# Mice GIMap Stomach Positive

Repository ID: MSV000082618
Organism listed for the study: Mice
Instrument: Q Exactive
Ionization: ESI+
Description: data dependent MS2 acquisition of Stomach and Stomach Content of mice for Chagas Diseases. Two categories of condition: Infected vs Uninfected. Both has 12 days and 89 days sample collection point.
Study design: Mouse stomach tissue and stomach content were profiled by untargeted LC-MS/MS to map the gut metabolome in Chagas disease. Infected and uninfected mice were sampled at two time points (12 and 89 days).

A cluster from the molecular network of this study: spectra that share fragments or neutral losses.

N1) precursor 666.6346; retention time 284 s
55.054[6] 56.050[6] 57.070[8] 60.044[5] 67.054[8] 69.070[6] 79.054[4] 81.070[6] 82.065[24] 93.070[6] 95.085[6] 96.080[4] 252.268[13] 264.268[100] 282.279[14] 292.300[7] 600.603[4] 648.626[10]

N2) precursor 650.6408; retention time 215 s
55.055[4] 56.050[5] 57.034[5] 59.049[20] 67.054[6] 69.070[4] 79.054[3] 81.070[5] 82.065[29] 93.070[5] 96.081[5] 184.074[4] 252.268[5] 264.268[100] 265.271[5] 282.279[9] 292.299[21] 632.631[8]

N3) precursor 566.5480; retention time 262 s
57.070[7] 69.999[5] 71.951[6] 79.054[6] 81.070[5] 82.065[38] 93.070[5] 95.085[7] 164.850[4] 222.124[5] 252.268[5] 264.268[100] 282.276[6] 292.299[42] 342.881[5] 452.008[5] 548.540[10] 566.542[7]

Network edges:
N2 to N1: +15.994, +O
N3 to N1: +100.087, +C6H12O

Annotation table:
N1: C42H84NO4+; most likely C42H83NO4 as [M+H]+. No structure assigned. Class: Sphingolipids.
N2: Cer 18:1;O2/24:0, C42H83NO3, [M+H]+; ceramide by its class-specific fragments.
N3: Level 3: C36H71NO3 | [M+H]+ | Cer 36:1;O2 or isomer. (ceramide)
